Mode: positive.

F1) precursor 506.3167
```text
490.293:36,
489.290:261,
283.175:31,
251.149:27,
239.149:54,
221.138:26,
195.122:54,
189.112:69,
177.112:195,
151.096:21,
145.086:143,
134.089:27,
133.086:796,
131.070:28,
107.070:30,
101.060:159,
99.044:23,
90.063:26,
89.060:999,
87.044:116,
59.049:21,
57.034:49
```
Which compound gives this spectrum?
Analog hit: dodecaethylene glycol | OCCOCCOCCOCCOCCOCCOCCOCCOCCOCCOCCOCCO | [M+NH4]+ | delta -58.0419 | -C3H6O. That gives C21H44O12 ([M+NH4]+). Treat the relationship as a lead only. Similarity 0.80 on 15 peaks. tR 2.9 min.
Assigned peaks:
489.290: C21H45O12+ loss of NH3
251.149: C11H23O6+
221.138: C10H21O5+
177.112: C8H17O4+
133.086: C6H13O3+
131.070: C6H11O3+
89.060: C4H9O2+
87.044: C4H7O2+
59.049: C3H7O+

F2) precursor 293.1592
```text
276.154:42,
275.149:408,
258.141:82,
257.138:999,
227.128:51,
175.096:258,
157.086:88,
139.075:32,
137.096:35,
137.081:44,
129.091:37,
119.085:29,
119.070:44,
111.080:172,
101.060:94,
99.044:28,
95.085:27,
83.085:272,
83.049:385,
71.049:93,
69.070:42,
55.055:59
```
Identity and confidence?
C13H25O7+; most likely C13H24O7 as [M+H]+. No structure assigned. tR 2.9 min.
Assigned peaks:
275.149: C13H23O6+ loss of H2O
257.138: C13H21O5+ loss of 2 H2O
227.128: C12H19O4+ loss of CH6O3
175.096: C8H15O4+ loss of C5H10O3
157.086: C8H13O3+ loss of C5H12O4
137.081: C5H13O4+ loss of C8H12O3
119.070: C5H11O3+ loss of C8H14O4
111.080: C7H11O+ loss of C6H14O6
101.060: C5H9O2+ loss of C8H16O5
83.085: C6H11+
83.049: C5H7O+
71.049: C4H7O+
69.070: C5H9+
55.055: C4H7+

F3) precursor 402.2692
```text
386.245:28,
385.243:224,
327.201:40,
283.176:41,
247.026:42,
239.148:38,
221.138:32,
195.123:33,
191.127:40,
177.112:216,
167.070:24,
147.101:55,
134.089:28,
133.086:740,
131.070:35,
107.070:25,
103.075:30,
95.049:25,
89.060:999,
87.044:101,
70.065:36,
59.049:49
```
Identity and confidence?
C17H40NO9+; most likely C17H36O9 as [M+NH4]+. No structure assigned. Likely class: Organooxygen compounds. tR 3.0 min.
Assigned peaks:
385.243: C17H37O9+ loss of NH3
283.176: C12H27O7+ loss of C5H13NO2
177.112: C8H17O4+
147.101: C7H15O3+
133.086: C6H13O3+
89.060: C4H9O2+
87.044: C4H7O2+
59.049: C3H7O+
Chance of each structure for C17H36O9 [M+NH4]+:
COCCOCCOCCOCCOCCOCCOCCOCCO 23%
OCCOCCOCCOCCCOCCOCCOCCOCCO (in silico) 6%
OCCOCCOCCCOCCOCCOCCOCCOCCO (in silico) 3%
not listed 68%

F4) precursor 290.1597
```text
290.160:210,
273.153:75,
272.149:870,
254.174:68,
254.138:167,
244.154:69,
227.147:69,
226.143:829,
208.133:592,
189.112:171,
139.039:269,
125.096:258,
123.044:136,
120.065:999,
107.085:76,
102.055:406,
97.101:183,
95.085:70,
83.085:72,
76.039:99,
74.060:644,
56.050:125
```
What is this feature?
C13H24NO6+; most likely C13H23NO6 as [M+H]+. No structure assigned. tR 3.0 min.
Assigned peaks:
290.160: C13H24NO6+ (precursor)
272.149: C13H22NO5+ loss of H2O
254.138: C13H20NO4+ loss of 2 H2O
244.154: C12H22NO4+ loss of CH2O2
226.143: C12H20NO3+ loss of CH2O2 + H2O
208.133: C12H18NO2+ loss of CH6O4
189.112: C9H17O4+ loss of C4H7NO2
139.039: C7H7O3+ loss of C6H17NO3
125.096: C8H13O+ loss of C5H11NO5
123.044: C7H7O2+ loss of C6H17NO4
120.065: C4H10NO3+ loss of C9H14O3
107.085: C8H11+ loss of C5H13NO6
102.055: C4H8NO2+ loss of C9H16O4
97.101: C7H13+ loss of C6H11NO6
95.085: C7H11+ loss of C6H13NO6
83.085: C6H11+
76.039: C2H6NO2+
74.060: C3H8NO+
56.050: C3H6N+
Chance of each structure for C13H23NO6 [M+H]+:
CC(O)C(NC(=O)CCCCCCCC(=O)O)C(=O)O (in silico) 15%
not listed 85%

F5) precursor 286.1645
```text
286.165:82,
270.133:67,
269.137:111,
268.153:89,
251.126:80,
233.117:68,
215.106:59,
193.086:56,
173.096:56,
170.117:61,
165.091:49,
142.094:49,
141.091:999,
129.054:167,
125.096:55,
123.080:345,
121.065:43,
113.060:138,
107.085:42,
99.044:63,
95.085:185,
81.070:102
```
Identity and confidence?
Composition C14H24NO5+; not identified further. tR 3.1 min.
Assigned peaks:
286.165: C14H24NO5+ (precursor)
270.133: C13H20NO5+ loss of CH4
268.153: C14H22NO4+ loss of H2O
233.117: C14H17O3+ loss of 2 H2O + NH3
215.106: C14H15O2+ loss of H9NO3
193.086: C11H13O3+ loss of C3H11NO2
173.096: C12H13O+ loss of C2H11NO4
170.117: C9H16NO2+ loss of C5H8O3
165.091: C10H13O2+ loss of C4H11NO3
141.091: C8H13O2+ loss of C6H11NO3
129.054: C6H9O3+ loss of C8H15NO2
125.096: C8H13O+ loss of C6H11NO4
123.080: C8H11O+ loss of C6H13NO4
121.065: C8H9O+ loss of C6H15NO4
113.060: C6H9O2+ loss of C8H15NO3
107.085: C8H11+ loss of C6H13NO5
99.044: C5H7O2+ loss of C9H17NO3
95.085: C7H11+ loss of C7H13NO5
81.070: C6H9+

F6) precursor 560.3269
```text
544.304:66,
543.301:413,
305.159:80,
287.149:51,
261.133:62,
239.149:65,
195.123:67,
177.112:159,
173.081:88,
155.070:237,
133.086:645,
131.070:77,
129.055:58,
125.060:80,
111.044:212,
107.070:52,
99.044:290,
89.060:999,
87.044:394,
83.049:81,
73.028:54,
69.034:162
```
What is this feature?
C24H50NO13+; most likely C24H46O13 as [M+NH4]+. No structure assigned. tR 3.1 min.
Assigned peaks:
543.301: C24H47O13+ loss of NH3
305.159: C14H25O7+
287.149: C14H23O6+
261.133: C12H21O6+
239.149: C10H23O6+
195.123: C8H19O5+
177.112: C8H17O4+
173.081: C8H13O4+
155.070: C8H11O3+
133.086: C6H13O3+
131.070: C6H11O3+
129.055: C6H9O3+
125.060: C7H9O2+
111.044: C6H7O2+
107.070: C4H11O3+
99.044: C5H7O2+
89.060: C4H9O2+
87.044: C4H7O2+
83.049: C5H7O+
73.028: C3H5O2+
69.034: C4H5O+

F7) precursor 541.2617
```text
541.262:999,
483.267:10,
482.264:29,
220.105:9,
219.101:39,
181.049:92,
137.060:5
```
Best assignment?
Not annotated. tR 3.1 min.

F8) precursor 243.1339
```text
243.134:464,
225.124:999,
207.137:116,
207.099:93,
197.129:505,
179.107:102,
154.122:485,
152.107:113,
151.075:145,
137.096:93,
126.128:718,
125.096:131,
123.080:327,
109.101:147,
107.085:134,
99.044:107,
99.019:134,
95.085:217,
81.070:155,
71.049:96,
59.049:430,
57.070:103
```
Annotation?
C11H19N2O4+; most likely C11H18N2O4 as [M+H]+. No structure assigned. tR 3.2 min.
Assigned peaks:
243.134: C11H19N2O4+ (precursor)
225.124: C11H17N2O3+ loss of H2O
197.129: C10H17N2O2+ loss of CH2O2
154.122: C9H16NO+ loss of C2H3NO3
152.107: C9H14NO+ loss of C2H5NO3
151.075: C9H11O2+ loss of C2H8N2O2
137.096: C9H13O+ loss of C2H6N2O3
126.128: C8H16N+ loss of C3H3NO4
125.096: C8H13O+ loss of C3H6N2O3
123.080: C8H11O+ loss of C3H8N2O3
109.101: C8H13+ loss of C3H6N2O4
107.085: C8H11+ loss of C3H8N2O4
99.044: C5H7O2+ loss of C6H12N2O2
99.019: C3H3N2O2+ loss of C8H16O2
95.085: C7H11+ loss of C4H8N2O4
81.070: C6H9+ loss of C5H10N2O4
71.049: C4H7O+ loss of C7H12N2O3
59.049: C3H7O+ loss of C8H12N2O3
57.070: C4H9+ loss of C7H10N2O4

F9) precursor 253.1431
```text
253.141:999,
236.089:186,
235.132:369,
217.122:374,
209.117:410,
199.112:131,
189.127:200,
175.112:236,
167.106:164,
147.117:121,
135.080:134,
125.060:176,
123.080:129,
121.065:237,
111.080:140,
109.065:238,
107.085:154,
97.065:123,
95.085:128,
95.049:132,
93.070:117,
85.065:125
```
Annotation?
No annotation. tR 3.3 min.

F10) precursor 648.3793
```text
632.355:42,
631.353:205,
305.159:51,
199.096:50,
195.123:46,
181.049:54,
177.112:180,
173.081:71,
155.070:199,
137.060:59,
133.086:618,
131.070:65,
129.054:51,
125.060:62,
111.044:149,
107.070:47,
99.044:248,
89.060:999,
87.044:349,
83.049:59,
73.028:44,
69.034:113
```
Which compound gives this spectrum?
C28H58NO15+; most likely C28H54O15 as [M+NH4]+. No structure assigned. tR 3.3 min.
Assigned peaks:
631.353: C28H55O15+ loss of NH3
305.159: C14H25O7+
199.096: C10H15O4+
195.123: C8H19O5+
181.049: C9H9O4+
177.112: C8H17O4+
173.081: C8H13O4+
155.070: C8H11O3+
137.060: C8H9O2+
133.086: C6H13O3+
131.070: C6H11O3+
129.054: C6H9O3+
125.060: C7H9O2+
111.044: C6H7O2+
107.070: C4H11O3+
99.044: C5H7O2+
89.060: C4H9O2+
87.044: C4H7O2+
83.049: C5H7O+
73.028: C3H5O2+
69.034: C4H5O+
Chance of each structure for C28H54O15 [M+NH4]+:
OCCOCCOCCOCCOCCOCCOC1COC2C(OCCOCCOCCOCCOCCO)COC12 (in silico) 14%
not listed 86%

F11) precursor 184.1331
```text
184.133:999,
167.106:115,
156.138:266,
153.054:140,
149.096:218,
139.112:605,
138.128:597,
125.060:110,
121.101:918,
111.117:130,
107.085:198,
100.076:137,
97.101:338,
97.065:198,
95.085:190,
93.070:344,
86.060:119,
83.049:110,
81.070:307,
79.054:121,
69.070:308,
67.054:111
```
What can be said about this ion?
Composition C10H18NO2+; not identified further. tR 3.3 min.
Assigned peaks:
184.133: C10H18NO2+ (precursor)
167.106: C10H15O2+ loss of NH3
156.138: C9H18NO+ loss of CO
149.096: C10H13O+ loss of H2O + NH3
139.112: C9H15O+ loss of CH3NO
138.128: C9H16N+ loss of CH2O2
125.060: C7H9O2+ loss of C3H9N
121.101: C9H13+ loss of CH5NO2
111.117: C8H15+ loss of C2H3NO2
107.085: C8H11+ loss of C2H7NO2
100.076: C5H10NO+ loss of C5H8O
97.101: C7H13+ loss of C3H5NO2
97.065: C6H9O+ loss of C4H9NO
95.085: C7H11+ loss of C3H7NO2
93.070: C7H9+ loss of C3H9NO2
86.060: C4H8NO+ loss of C6H10O
83.049: C5H7O+ loss of C5H11NO
81.070: C6H9+ loss of C4H9NO2
79.054: C6H7+ loss of C4H11NO2
69.070: C5H9+ loss of C5H9NO2
67.054: C5H7+ loss of C5H11NO2

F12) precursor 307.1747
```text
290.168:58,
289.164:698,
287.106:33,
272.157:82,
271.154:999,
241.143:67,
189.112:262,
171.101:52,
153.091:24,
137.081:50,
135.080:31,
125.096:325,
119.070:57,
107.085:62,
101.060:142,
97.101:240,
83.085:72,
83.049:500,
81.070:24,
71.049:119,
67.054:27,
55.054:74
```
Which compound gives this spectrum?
C14H27O7+; most likely C14H26O7 as [M+H]+. No structure assigned. tR 3.4 min.
Assigned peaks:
289.164: C14H25O6+ loss of H2O
271.154: C14H23O5+ loss of 2 H2O
241.143: C13H21O4+ loss of CH6O3
189.112: C9H17O4+ loss of C5H10O3
171.101: C9H15O3+ loss of C5H12O4
137.081: C5H13O4+ loss of C9H14O3
125.096: C8H13O+ loss of C6H14O6
119.070: C5H11O3+ loss of C9H16O4
107.085: C8H11+
101.060: C5H9O2+
97.101: C7H13+
83.085: C6H11+
83.049: C5H7O+
71.049: C4H7O+
55.054: C4H7+
Chance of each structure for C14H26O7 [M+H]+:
O=C(O)CCCCCCCC(=O)OCC(CO)(CO)CO (in silico) 12%
not listed 88%

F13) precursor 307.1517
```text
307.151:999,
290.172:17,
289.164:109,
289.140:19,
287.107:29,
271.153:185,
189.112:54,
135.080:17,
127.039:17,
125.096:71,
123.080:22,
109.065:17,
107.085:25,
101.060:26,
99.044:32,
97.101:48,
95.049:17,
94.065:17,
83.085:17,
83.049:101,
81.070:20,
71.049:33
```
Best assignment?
C15H24NaO5+; most likely C15H24O5 as [M+Na]+. No structure assigned. tR 3.4 min.
Assigned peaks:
307.151: C15H24NaO5+ (precursor)
289.140: C15H22NaO4+ loss of H2O
271.153: C14H23O5+ loss of CHNa
189.112: C9H17O4+ loss of C6H7NaO
135.080: C9H11O+ loss of C6H13NaO4
127.039: C6H7O3+ loss of C9H17NaO2
125.096: C8H13O+ loss of C7H11NaO4
123.080: C8H11O+ loss of C7H13NaO4
109.065: C7H9O+ loss of C8H15NaO4
107.085: C8H11+
101.060: C5H9O2+
99.044: C5H7O2+
97.101: C7H13+
95.049: C6H7O+
83.085: C6H11+
83.049: C5H7O+
81.070: C6H9+
71.049: C4H7O+

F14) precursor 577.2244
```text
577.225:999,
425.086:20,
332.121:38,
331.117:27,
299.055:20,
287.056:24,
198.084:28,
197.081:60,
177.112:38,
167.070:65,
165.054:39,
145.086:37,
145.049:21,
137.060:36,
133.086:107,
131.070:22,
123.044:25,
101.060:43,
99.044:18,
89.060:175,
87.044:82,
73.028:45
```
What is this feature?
C27H38NaO12+; most likely C27H38O12 as [M+Na]+. No structure assigned. tR 3.4 min.
Assigned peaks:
577.225: C27H38NaO12+ (precursor)
331.117: C18H19O6+
299.055: C16H11O6+
197.081: C10H13O4+
177.112: C8H17O4+
167.070: C9H11O3+
165.054: C9H9O3+
145.086: C7H13O3+
145.049: C6H9O4+
137.060: C8H9O2+
133.086: C6H13O3+
131.070: C6H11O3+
123.044: C7H7O2+
101.060: C5H9O2+
99.044: C5H7O2+
89.060: C4H9O2+
87.044: C4H7O2+
73.028: C3H5O2+
Chance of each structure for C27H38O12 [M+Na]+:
Ssioriside, COc1cc(CC(CO)C(COC2OCC(O)C(O)C2O)Cc2cc(OC)c(O)c(OC)c2)cc(OC)c1O 38%
not listed 62%

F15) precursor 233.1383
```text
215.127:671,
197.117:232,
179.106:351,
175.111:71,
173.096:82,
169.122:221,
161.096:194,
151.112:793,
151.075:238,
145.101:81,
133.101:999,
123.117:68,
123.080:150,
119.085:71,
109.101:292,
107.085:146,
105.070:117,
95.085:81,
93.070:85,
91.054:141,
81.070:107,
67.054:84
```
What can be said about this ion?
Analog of Hydroxysebacic acid (O=C(O)CCCCCCC(O)CC(=O)O); mass difference +14.0157, +CH2. Likely C11H20O5, observed as [M+H]+. The link is tentative. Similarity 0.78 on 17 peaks. tR 3.4 min.
Assigned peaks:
215.127: C11H19O4+ loss of H2O
197.117: C11H17O3+ loss of 2 H2O
179.106: C11H15O2+ loss of 3 H2O
169.122: C10H17O2+ loss of CH2O2 + H2O
161.096: C11H13O+ loss of H8O4
151.112: C10H15O+ loss of CH6O4
133.101: C10H13+ loss of CH8O5
123.117: C9H15+ loss of C2H6O5
123.080: C8H11O+ loss of C3H10O4
119.085: C9H11+ loss of C2H10O5
109.101: C8H13+ loss of C3H8O5
107.085: C8H11+ loss of C3H10O5
105.070: C8H9+ loss of C3H12O5
95.085: C7H11+ loss of C4H10O5
93.070: C7H9+ loss of C4H12O5
91.054: C7H7+ loss of C4H14O5
81.070: C6H9+ loss of C5H12O5
67.054: C5H7+ loss of C6H14O5

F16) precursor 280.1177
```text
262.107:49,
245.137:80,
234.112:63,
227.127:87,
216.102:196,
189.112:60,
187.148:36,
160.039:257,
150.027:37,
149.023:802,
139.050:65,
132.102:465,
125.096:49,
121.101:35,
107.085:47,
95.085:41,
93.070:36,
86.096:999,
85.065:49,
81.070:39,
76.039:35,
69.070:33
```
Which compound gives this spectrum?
Formula only (level 4): C14H17NO5, [M+H]+. tR 3.4 min.
Assigned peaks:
262.107: C14H16NO4+ loss of H2O
234.112: C13H16NO3+ loss of CH2O2
216.102: C13H14NO2+ loss of CH2O2 + H2O
160.039: C9H6NO2+ loss of C5H12O3
149.023: C8H5O3+ loss of C6H13NO2
132.102: C6H14NO2+ loss of C8H4O3
125.096: C8H13O+ loss of C6H5NO4
107.085: C8H11+ loss of C6H7NO5
95.085: C7H11+ loss of C7H7NO5
86.096: C5H12N+ loss of C9H6O5
85.065: C5H9O+ loss of C9H9NO4

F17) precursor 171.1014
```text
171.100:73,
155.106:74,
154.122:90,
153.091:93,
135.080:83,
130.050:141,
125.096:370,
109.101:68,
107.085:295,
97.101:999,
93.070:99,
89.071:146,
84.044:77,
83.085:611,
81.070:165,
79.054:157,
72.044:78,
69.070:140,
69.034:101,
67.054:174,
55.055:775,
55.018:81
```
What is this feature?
Composition C9H15O3+; not identified further. tR 3.5 min.
Assigned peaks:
171.100: C9H15O3+ (precursor)
153.091: C9H13O2+ loss of H2O
135.080: C9H11O+ loss of 2 H2O
125.096: C8H13O+ loss of CH2O2
109.101: C8H13+ loss of CH2O3
107.085: C8H11+ loss of CH2O2 + H2O
97.101: C7H13+ loss of C2H2O3
93.070: C7H9+ loss of C2H6O3
83.085: C6H11+ loss of C3H4O3
81.070: C6H9+ loss of C3H6O3
79.054: C6H7+ loss of C3H8O3
69.070: C5H9+ loss of C4H6O3
69.034: C4H5O+ loss of C5H10O2
67.054: C5H7+ loss of C4H8O3
55.055: C4H7+ loss of C5H8O3
55.018: C3H3O+ loss of C6H12O2

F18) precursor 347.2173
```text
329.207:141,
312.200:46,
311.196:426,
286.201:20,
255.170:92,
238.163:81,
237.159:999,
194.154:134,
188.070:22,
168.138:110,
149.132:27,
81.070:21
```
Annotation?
C16H31N2O6+; most likely C16H30N2O6 as [M+H]+. No structure assigned. tR 3.6 min.
Assigned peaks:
329.207: C16H29N2O5+ loss of H2O
311.196: C16H27N2O4+ loss of 2 H2O
255.170: C13H23N2O3+ loss of C3H8O3
237.159: C13H21N2O2+ loss of C3H10O4
194.154: C12H20NO+ loss of C4H11NO5
168.138: C10H18NO+ loss of C6H13NO5

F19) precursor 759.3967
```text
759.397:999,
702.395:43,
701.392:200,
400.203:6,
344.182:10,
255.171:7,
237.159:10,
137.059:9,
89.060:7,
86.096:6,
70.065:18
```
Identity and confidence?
No annotation. tR 3.6 min.

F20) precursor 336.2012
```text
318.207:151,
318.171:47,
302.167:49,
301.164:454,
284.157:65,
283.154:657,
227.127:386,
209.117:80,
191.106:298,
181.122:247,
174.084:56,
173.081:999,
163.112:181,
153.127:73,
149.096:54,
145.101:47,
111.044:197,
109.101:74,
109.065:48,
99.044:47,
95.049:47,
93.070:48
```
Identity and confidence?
C15H30NO7+; most likely C15H26O7 as [M+NH4]+. No structure assigned. tR 3.6 min.
Assigned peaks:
301.164: C15H25O6+ loss of H2O + NH3
283.154: C15H23O5+ loss of 2 H2O + NH3
227.127: C12H19O4+ loss of C3H11NO3
209.117: C12H17O3+ loss of C3H13NO4
191.106: C12H15O2+ loss of C3H15NO5
181.122: C11H17O2+ loss of C4H13NO5
173.081: C8H13O4+ loss of C7H17NO3
163.112: C11H15O+ loss of C4H15NO6
153.127: C10H17O+ loss of C5H13NO6
149.096: C10H13O+ loss of C5H17NO6
145.101: C11H13+ loss of C4H17NO7
111.044: C6H7O2+
109.101: C8H13+
109.065: C7H9O+
99.044: C5H7O2+
95.049: C6H7O+
93.070: C7H9+

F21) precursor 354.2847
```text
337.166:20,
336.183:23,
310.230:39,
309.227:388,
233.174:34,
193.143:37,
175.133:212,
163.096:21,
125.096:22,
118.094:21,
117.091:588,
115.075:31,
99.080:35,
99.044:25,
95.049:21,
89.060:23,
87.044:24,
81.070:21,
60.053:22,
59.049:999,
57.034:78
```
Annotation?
C17H40NO6+; most likely C17H36O6 as [M+NH4]+. No structure assigned. tR 3.7 min.
Assigned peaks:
309.227: C15H33O6+ loss of C2H7N
175.133: C9H19O3+ loss of C8H21NO3
117.091: C6H13O2+
59.049: C3H7O+
57.034: C3H5O+
Chance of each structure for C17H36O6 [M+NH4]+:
CCOCC(C)OCC(C)OCC(C)OCC(C)OCC(C)O 46%
CCOC(C)COC(C)COC(C)COC(C)COC(C)CO 29%
not listed 25%

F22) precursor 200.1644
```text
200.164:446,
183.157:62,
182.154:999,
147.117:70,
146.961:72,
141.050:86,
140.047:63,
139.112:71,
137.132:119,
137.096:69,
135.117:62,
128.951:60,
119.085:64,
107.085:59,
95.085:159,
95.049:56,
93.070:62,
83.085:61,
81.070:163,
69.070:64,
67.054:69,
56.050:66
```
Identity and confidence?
Composition C11H22NO2+; not identified further. tR 3.7 min.
Assigned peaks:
200.164: C11H22NO2+ (precursor)
182.154: C11H20NO+ loss of H2O
147.117: C11H15+ loss of 2 H2O + NH3
139.112: C9H15O+ loss of C2H7NO
137.132: C10H17+ loss of CH5NO2
137.096: C9H13O+ loss of C2H9NO
135.117: C10H15+ loss of CH7NO2
119.085: C9H11+ loss of C2H11NO2
107.085: C8H11+ loss of C3H11NO2
95.085: C7H11+ loss of C4H11NO2
95.049: C6H7O+ loss of C5H15NO
93.070: C7H9+ loss of C4H13NO2
83.085: C6H11+ loss of C5H11NO2
81.070: C6H9+ loss of C5H13NO2
69.070: C5H9+ loss of C6H13NO2
67.054: C5H7+ loss of C6H15NO2
56.050: C3H6N+ loss of C8H16O2

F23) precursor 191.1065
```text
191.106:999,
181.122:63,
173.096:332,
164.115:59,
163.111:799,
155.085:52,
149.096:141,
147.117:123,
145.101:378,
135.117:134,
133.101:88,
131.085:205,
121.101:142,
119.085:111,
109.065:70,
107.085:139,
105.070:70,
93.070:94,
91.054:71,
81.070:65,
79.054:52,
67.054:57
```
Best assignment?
Composition C12H15O2+; not identified further. tR 3.7 min.
Assigned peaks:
191.106: C12H15O2+ (precursor)
173.096: C12H13O+ loss of H2O
163.111: C11H15O+ loss of CO
155.085: C12H11+ loss of 2 H2O
149.096: C10H13O+ loss of C2H2O
147.117: C11H15+ loss of CO2
145.101: C11H13+ loss of CH2O2
135.117: C10H15+ loss of C2O2
133.101: C10H13+ loss of C2H2O2
131.085: C10H11+ loss of C2H4O2
121.101: C9H13+ loss of C3H2O2
119.085: C9H11+ loss of C3H4O2
109.065: C7H9O+ loss of C5H6O
107.085: C8H11+ loss of C4H4O2
105.070: C8H9+ loss of C4H6O2
93.070: C7H9+ loss of C5H6O2
91.054: C7H7+ loss of C5H8O2
81.070: C6H9+ loss of C6H6O2
79.054: C6H7+ loss of C6H8O2
67.054: C5H7+ loss of C7H8O2

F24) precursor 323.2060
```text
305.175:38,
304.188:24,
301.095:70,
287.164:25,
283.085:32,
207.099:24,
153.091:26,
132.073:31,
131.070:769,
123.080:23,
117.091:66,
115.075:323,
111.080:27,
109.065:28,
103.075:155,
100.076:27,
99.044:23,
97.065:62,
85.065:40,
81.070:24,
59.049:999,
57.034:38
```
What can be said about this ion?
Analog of PPG (5) (CC(O)COC(C)COC(C)COC(C)COC(C)CO); mass difference +13.9793, +O -H2. That gives C15H30O7 ([M+H]+). The link is tentative. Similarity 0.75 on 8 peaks. tR 3.7 min.
Assigned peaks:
131.070: C6H11O3+ loss of C9H20O4
117.091: C6H13O2+
115.075: C6H11O2+
59.049: C3H7O+
57.034: C3H5O+

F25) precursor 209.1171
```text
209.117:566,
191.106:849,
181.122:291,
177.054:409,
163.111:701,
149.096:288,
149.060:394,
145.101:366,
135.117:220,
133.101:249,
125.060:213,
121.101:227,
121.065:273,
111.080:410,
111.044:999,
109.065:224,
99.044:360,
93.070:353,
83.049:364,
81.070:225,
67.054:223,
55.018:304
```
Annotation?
Composition C12H17O3+; not identified further. May be an in-source fragment. tR 3.8 min.
Assigned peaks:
209.117: C12H17O3+ (precursor)
191.106: C12H15O2+ loss of H2O
181.122: C11H17O2+ loss of CO
163.111: C11H15O+ loss of CH2O2
149.096: C10H13O+ loss of C2H4O2
149.060: C9H9O2+ loss of C3H8O
145.101: C11H13+ loss of CH2O2 + H2O
135.117: C10H15+ loss of C2H2O3
133.101: C10H13+ loss of C2H4O3
125.060: C7H9O2+ loss of C5H8O
121.101: C9H13+ loss of C3H4O3
121.065: C8H9O+ loss of C4H8O2
111.080: C7H11O+ loss of C5H6O2
111.044: C6H7O2+ loss of C6H10O
109.065: C7H9O+ loss of C5H8O2
99.044: C5H7O2+ loss of C7H10O
93.070: C7H9+ loss of C5H8O3
83.049: C5H7O+ loss of C7H10O2
81.070: C6H9+ loss of C6H8O3
67.054: C5H7+ loss of C7H10O3
55.018: C3H3O+ loss of C9H14O2

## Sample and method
Source given for the study: built environment
Instrument: Q Exactive
Sample: extract: 50% ethanol; method: C18 positive ESI Q Exactive Plus; surface location: stair_handrail; material: metal surface swab; setting: teaching building
Dataset: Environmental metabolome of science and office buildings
Tags: built environment
